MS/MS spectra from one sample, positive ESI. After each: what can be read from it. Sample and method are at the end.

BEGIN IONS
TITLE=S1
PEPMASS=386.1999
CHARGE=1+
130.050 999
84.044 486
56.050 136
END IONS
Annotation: The ion is C19H32NO5S+. This ion alone may not settle the call. (p = 0.95). Observed at 6.8 min.
Assigned peaks: m/z 56.050 C3H6N+; m/z 84.044 C4H6NO+; m/z 130.050 C5H8NO3+

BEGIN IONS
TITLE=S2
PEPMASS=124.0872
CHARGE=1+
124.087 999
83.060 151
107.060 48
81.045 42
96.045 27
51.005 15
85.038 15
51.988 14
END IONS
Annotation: The ion is C6H10N3+. (p = 1.00). Observed at 6.8 min.
Assigned peaks: m/z 81.045 C4H5N2+; m/z 83.060 C4H7N2+; m/z 107.060 C6H7N2+; m/z 124.087 C6H10N3+ precursor

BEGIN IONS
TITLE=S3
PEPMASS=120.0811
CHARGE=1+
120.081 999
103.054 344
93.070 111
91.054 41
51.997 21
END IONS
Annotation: The ion is C8H10N+. (p = 1.00). Observed at 6.8 min.
Assigned peaks: m/z 91.054 C7H7+; m/z 93.070 C7H9+; m/z 103.054 C8H7+; m/z 120.081 C8H10N+ precursor

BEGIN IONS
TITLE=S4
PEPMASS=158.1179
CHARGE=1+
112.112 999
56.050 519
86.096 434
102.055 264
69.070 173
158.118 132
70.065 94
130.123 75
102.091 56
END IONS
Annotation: Ion C8H16NO2+, likely [M+H]+ of C8H15NO2; structure open. (p = 0.87). Observed at 6.8 min.
Assigned peaks: m/z 56.050 C3H6N+; m/z 69.070 C5H9+; m/z 70.065 C4H8N+; m/z 86.096 C5H12N+; m/z 102.055 C4H8NO2+; m/z 102.091 C5H12NO+; m/z 112.112 C7H14N+; m/z 130.123 C7H16NO+; m/z 158.118 C8H16NO2+ precursor
Structure candidates for C8H15NO2 [M+H]+, most likely first: 2-(ethenylamino)-4-methylpentanoic acid, C=CNC(CC(C)C)C(=O)O 0.13; 2-methyl-4-(2-methylpropyl)-1,3-oxazolidin-5-one, CC(C)CC1NC(C)OC1=O 0.04; none of these 0.83

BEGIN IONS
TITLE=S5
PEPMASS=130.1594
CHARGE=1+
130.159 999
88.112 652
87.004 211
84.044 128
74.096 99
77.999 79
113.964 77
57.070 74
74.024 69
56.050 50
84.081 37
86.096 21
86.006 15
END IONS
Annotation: The ion is C8H20N+. Likely class: Organonitrogen compounds. (p = 1.00). Observed at 6.8 min.
Assigned peaks: m/z 57.070 C4H9+; m/z 74.096 C4H12N+; m/z 88.112 C5H14N+; m/z 130.159 C8H20N+ precursor

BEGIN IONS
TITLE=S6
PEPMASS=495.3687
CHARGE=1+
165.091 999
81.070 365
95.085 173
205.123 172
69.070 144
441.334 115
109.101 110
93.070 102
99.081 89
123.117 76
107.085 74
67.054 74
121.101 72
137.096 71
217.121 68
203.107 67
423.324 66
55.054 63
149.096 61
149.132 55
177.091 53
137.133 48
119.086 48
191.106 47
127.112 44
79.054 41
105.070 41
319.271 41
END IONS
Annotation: Ion C29H51O6+, likely [M+H]+ of C29H50O6; structure open. Likely class: Prenol lipids. (p = 0.94). Observed at 6.9 min.
Assigned peaks: m/z 55.054 C4H7+; m/z 67.054 C5H7+; m/z 69.070 C5H9+; m/z 79.054 C6H7+; m/z 81.070 C6H9+; m/z 93.070 C7H9+; m/z 95.085 C7H11+; m/z 99.081 C6H11O+; m/z 105.070 C8H9+; m/z 107.085 C8H11+; m/z 109.101 C8H13+; m/z 119.086 C9H11+; m/z 121.101 C9H13+; m/z 123.117 C9H15+; m/z 127.112 C8H15O+; m/z 137.096 C9H13O+; m/z 137.133 C10H17+; m/z 149.096 C10H13O+; m/z 149.132 C11H17+; m/z 165.091 C10H13O2+; m/z 177.091 C11H13O2+; m/z 191.106 C12H15O2+; m/z 203.107 C13H15O2+; m/z 205.123 C13H17O2+

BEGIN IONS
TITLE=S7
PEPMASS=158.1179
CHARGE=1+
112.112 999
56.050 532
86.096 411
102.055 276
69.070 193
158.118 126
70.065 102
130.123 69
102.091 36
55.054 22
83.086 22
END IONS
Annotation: Ion C8H16NO2+, likely [M+H]+ of C8H15NO2; structure open. Likely class: Carboxylic acids and derivatives. (p = 0.87). Observed at 6.9 min.
Assigned peaks: m/z 56.050 C3H6N+; m/z 69.070 C5H9+; m/z 70.065 C4H8N+; m/z 86.096 C5H12N+; m/z 102.055 C4H8NO2+; m/z 112.112 C7H14N+; m/z 130.123 C7H16NO+; m/z 158.118 C8H16NO2+ precursor
Structure candidates for C8H15NO2 [M+H]+, most likely first: 2-(ethenylamino)-4-methylpentanoic acid, C=CNC(CC(C)C)C(=O)O 0.13; 2-methyl-4-(2-methylpropyl)-1,3-oxazolidin-5-one, CC(C)CC1NC(C)OC1=O 0.04; none of these 0.83

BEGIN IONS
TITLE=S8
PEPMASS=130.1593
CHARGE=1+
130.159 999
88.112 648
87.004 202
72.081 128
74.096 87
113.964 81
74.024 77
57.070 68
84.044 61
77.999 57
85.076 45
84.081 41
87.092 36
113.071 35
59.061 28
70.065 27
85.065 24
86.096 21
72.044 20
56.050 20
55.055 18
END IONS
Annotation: The ion is C8H20N+. (p = 0.96). Observed at 6.9 min.
Assigned peaks: m/z 57.070 C4H9+; m/z 72.081 C4H10N+; m/z 74.096 C4H12N+; m/z 88.112 C5H14N+; m/z 130.159 C8H20N+ precursor

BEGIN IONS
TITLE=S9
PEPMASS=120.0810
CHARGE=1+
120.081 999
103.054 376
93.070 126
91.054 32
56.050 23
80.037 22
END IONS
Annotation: The ion is C8H10N+. (p = 1.00). Observed at 6.9 min.
Assigned peaks: m/z 56.050 C3H6N+; m/z 91.054 C7H7+; m/z 93.070 C7H9+; m/z 103.054 C8H7+; m/z 120.081 C8H10N+ precursor

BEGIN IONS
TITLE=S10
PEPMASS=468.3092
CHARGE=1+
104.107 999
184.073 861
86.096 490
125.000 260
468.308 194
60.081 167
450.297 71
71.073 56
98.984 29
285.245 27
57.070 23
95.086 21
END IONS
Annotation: lysophosphatidylcholine; LPC 14:0; C22H46NO7P; [M+H]+. Branching and the place of the chain on the backbone are not determined. Observed at 6.9 min.
Assigned peaks: m/z 60.081 C3H10N+; m/z 86.096 C5H12N+; m/z 104.107 C5H14NO+; m/z 125.000 C2H6O4P+; m/z 184.073 C5H15NO4P+; m/z 450.297 C22H45NO6P+; m/z 468.308 C22H47NO7P+ precursor

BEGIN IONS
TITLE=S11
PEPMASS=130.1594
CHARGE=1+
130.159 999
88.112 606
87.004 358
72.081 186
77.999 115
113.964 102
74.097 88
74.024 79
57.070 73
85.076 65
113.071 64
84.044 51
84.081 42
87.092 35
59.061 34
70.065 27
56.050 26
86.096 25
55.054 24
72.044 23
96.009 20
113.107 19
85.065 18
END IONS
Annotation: The ion is C8H20N+. Likely class: Organonitrogen compounds. (p = 1.00). Observed at 6.9 min.
Assigned peaks: m/z 57.070 C4H9+; m/z 72.081 C4H10N+; m/z 74.097 C4H12N+; m/z 86.096 C5H12N+; m/z 88.112 C5H14N+; m/z 130.159 C8H20N+ precursor

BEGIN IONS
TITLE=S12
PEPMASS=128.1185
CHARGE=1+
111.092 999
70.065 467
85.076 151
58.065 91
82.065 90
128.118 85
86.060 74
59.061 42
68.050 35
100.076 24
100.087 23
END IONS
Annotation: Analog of 1-Methylhistamine (Cn1cnc(CCN)c1); mass difference +2.0157, +H2. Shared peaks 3, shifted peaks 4. Formula C6H13N3, [M+H]+. The link is tentative. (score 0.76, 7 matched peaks). Observed at 7.0 min.
Assigned peaks: m/z 58.065 C3H8N+; m/z 68.050 C4H6N+; m/z 70.065 C4H8N+; m/z 82.065 C5H8N+; m/z 111.092 C6H11N2+; m/z 128.118 C6H14N3+ precursor

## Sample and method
Species: Mus musculus
Instrument: Q Exactive
Title: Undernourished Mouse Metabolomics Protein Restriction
